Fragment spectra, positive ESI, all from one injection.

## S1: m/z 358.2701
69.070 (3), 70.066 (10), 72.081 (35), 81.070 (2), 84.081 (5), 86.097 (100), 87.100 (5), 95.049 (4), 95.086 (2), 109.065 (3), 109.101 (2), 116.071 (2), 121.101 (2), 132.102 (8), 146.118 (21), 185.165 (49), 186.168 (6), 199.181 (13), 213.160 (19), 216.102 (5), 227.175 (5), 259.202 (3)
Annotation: Likely formula C18H35N3O4 ([M+H]+, ion C18H36N3O4+). Likely class: Polypeptides. Retention time: 175 s.
Peak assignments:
- 70.066 C4H8N+
- 72.081 C4H10N+
- 84.081 C5H10N+
- 86.097 C5H12N+
- 132.102 C6H14NO2+
- 146.118 C7H16NO2+
- 185.165 C10H21N2O+
- 199.181 C11H23N2O+
- 213.160 C11H21N2O2+
- 227.175 C12H23N2O2+

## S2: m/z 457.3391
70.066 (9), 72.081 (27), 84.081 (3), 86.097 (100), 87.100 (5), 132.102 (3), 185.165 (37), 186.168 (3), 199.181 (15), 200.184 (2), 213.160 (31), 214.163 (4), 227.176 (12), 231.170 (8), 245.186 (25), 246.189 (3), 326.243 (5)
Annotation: Likely formula C23H44N4O5 ([M+H]+, ion C23H45N4O5+). Retention time: 175 s.
Peak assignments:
- 70.066 C4H8N+
- 72.081 C4H10N+
- 86.097 C5H12N+
- 185.165 C10H21N2O+
- 199.181 C11H23N2O+
- 213.160 C11H21N2O2+
- 227.176 C12H23N2O2+
- 231.170 C11H23N2O3+
- 245.186 C12H25N2O3+
- 326.243 C17H32N3O3+

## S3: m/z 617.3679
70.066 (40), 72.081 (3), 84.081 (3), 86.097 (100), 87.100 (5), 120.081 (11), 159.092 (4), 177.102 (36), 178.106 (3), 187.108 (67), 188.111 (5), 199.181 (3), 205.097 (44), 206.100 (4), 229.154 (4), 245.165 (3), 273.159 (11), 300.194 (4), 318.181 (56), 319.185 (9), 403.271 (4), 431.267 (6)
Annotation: Likely formula C31H48N6O7 ([M+H]+, ion C31H49N6O7+). Retention time: 179 s.
Peak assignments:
- 70.066 C4H8N+
- 86.097 C5H12N+
- 177.102 C10H13N2O+
- 187.108 C8H15N2O3+
- 205.097 C11H13N2O2+
- 273.159 C16H21N2O2+
- 318.181 C17H24N3O3+
- 431.267 C23H35N4O4+

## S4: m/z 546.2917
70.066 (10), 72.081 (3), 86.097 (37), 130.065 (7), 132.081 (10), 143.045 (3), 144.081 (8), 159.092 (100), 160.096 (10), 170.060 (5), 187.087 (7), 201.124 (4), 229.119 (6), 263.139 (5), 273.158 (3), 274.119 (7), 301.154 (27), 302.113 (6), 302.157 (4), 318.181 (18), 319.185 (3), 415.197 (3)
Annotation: Likely formula C27H39N5O7 ([M+H]+, ion C27H40N5O7+). Retention time: 179 s.
Peak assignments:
- 70.066 C4H8N+
- 86.097 C5H12N+
- 130.065 C9H8N+
- 132.081 C9H10N+
- 144.081 C10H10N+
- 159.092 C10H11N2+
- 170.060 C11H8NO+
- 187.087 C11H11N2O+
- 229.119 C10H17N2O4+
- 263.139 C14H19N2O3+
- 274.119 C14H16N3O3+
- 301.154 C17H21N2O3+
- 302.113 C15H16N3O4+
- 318.181 C17H24N3O3+

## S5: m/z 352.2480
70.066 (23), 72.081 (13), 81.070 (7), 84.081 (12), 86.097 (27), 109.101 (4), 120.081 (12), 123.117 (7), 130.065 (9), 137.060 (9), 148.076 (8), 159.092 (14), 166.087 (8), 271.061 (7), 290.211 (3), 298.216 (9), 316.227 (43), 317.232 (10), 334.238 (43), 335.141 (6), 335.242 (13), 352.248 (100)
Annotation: Composition C20H34NO4+; not identified further. Retention time: 178 s.
Peak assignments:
- 70.066 C4H8N+
- 72.081 C4H10N+
- 81.070 C6H9+
- 84.081 C5H10N+
- 86.097 C5H12N+
- 109.101 C8H13+
- 123.117 C9H15+
- 130.065 C9H8N+
- 137.060 C8H9O2+
- 148.076 C9H10NO+
- 166.087 C9H12NO2+
- 290.211 C18H28NO2+ (C2H6O2 lost)
- 298.216 C20H28NO+ (3 H2O lost)
- 316.227 C20H30NO2+ (2 H2O lost)
- 334.238 C20H32NO3+ (H2O lost)
- 352.248 precursor

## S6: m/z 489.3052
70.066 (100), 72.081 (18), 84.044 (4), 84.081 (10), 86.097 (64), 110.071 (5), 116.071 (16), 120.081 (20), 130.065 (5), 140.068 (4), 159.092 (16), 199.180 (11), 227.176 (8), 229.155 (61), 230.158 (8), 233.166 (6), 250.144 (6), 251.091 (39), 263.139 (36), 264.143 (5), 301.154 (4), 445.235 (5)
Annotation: Likely formula C26H40N4O5 ([M+H]+, ion C26H41N4O5+). Likely class: Polypeptides. Retention time: 172 s.
Peak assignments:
- 70.066 C4H8N+
- 72.081 C4H10N+
- 84.044 C4H6NO+
- 84.081 C5H10N+
- 86.097 C5H12N+
- 110.071 C5H8N3+
- 116.071 C5H10NO2+
- 130.065 C9H8N+
- 159.092 C10H11N2+
- 199.180 C11H23N2O+
- 227.176 C12H23N2O2+
- 229.155 C11H21N2O3+
- 233.166 C14H21N2O+
- 250.144 C14H20NO3+
- 251.091 C13H15O5+
- 263.139 C14H19N2O3+
- 301.154 C17H21N2O3+

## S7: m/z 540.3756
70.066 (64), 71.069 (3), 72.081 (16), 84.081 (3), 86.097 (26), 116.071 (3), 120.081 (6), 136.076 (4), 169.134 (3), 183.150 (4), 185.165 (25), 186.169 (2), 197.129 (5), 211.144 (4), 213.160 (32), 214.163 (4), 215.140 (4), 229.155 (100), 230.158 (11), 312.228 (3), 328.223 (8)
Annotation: Likely formula C27H49N5O6 ([M+H]+, ion C27H50N5O6+). Retention time: 170 s.
Peak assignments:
- 70.066 C4H8N+
- 72.081 C4H10N+
- 86.097 C5H12N+
- 136.076 C8H10NO+
- 183.150 C10H19N2O+
- 185.165 C10H21N2O+
- 197.129 C10H17N2O2+
- 213.160 C11H21N2O2+
- 215.140 C10H19N2O3+
- 229.155 C11H21N2O3+
- 328.223 C16H30N3O4+

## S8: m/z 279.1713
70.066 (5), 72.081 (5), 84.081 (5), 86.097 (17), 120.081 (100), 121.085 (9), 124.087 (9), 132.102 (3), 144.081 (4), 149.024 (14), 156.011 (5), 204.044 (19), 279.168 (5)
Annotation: Composition C15H23N2O3+; not identified further. Likely class: Carboxylic acids and derivatives. Retention time: 169 s.
Peak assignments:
- 70.066 C4H8N+
- 72.081 C4H10N+
- 84.081 C5H10N+
- 86.097 C5H12N+
- 149.024 C8H5O3+
- 279.168 precursor

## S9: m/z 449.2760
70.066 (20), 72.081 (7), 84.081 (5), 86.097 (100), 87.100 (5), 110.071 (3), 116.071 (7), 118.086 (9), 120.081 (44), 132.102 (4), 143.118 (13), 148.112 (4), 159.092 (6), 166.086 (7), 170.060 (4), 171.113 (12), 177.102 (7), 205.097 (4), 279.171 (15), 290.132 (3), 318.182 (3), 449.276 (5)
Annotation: Likely formula C23H36N4O5 ([M+H]+, ion C23H37N4O5+). Retention time: 177 s.
Peak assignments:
- 70.066 C4H8N+
- 72.081 C4H10N+
- 84.081 C5H10N+
- 86.097 C5H12N+
- 116.071 C5H10NO2+
- 118.086 C5H12NO2+
- 132.102 C6H14NO2+
- 143.118 C7H15N2O+
- 159.092 C10H11N2+
- 166.086 C9H12NO2+
- 171.113 C8H15N2O2+
- 177.102 C10H13N2O+
- 205.097 C11H13N2O2+
- 279.171 C15H23N2O3+
- 449.276 precursor

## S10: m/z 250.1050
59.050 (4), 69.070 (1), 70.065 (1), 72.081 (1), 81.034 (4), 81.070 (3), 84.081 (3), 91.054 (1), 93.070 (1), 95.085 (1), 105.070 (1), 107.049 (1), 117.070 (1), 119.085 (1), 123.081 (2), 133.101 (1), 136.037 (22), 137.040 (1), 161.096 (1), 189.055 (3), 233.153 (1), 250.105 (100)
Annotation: Likely formula C11H17NO4 ([M+Na]+, ion C11H17NNaO4+). Retention time: 166 s.
Peak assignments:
- 59.050 C3H7O+
- 69.070 C5H9+
- 70.065 C4H8N+
- 72.081 C4H10N+
- 81.034 C5H5O+
- 81.070 C6H9+
- 84.081 C5H10N+
- 91.054 C7H7+
- 93.070 C7H9+
- 95.085 C7H11+
- 105.070 C8H9+
- 107.049 C7H7O+
- 117.070 C9H9+
- 123.081 C8H11O+
- 133.101 C10H13+
- 136.037 C5H7NNaO2+
- 161.096 C11H13O+ (H4NNaO3 lost)
- 250.105 precursor

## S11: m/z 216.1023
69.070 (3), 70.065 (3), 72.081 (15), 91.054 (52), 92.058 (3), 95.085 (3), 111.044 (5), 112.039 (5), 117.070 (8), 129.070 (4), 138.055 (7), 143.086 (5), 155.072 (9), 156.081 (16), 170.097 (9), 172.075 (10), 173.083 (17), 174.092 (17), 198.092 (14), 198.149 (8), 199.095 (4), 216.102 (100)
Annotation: Composition C13H14NO2+; not identified further. Retention time: 179 s.
Peak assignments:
- 69.070 C5H9+
- 70.065 C4H8N+
- 91.054 C7H7+
- 95.085 C7H11+
- 111.044 C6H7O2+
- 112.039 C5H6NO2+
- 117.070 C9H9+ (C4H5NO2 lost)
- 129.070 C10H9+ (C3H5NO2 lost)
- 138.055 C7H8NO2+ (C6H6 lost)
- 143.086 C11H11+ (C2H3NO2 lost)
- 155.072 C11H9N+•
- 156.081 C11H10N+ (C2H4O2 lost)
- 170.097 C12H12N+ (CH2O2 lost)
- 172.075 C11H10NO+ (C2H4O lost)
- 173.083 C11H11NO+•
- 174.092 C11H12NO+ (C2H2O lost)
- 198.092 C13H12NO+ (H2O lost)
- 216.102 precursor

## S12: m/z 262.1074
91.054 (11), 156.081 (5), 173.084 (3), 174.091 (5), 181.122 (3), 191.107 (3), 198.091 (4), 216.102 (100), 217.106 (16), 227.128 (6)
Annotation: Likely formula C14H15NO4 ([M+H]+, ion C14H16NO4+). Retention time: 179 s.
Peak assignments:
- 91.054 C7H7+
- 156.081 C11H10N+
- 174.091 C11H12NO+ (C3H4O3 lost)
- 216.102 C13H14NO2+ (CH2O2 lost)

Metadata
Organism: Mus musculus
Mass spectrometer: Q Exactive
Preparation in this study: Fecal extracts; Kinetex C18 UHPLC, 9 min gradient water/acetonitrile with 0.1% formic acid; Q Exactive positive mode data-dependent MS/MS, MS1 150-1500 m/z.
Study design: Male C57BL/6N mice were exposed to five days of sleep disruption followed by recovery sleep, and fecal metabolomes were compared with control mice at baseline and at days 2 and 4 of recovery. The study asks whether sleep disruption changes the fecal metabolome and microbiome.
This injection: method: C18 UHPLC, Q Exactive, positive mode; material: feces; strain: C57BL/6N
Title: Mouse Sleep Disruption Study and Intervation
Keywords: Sleep Disruption
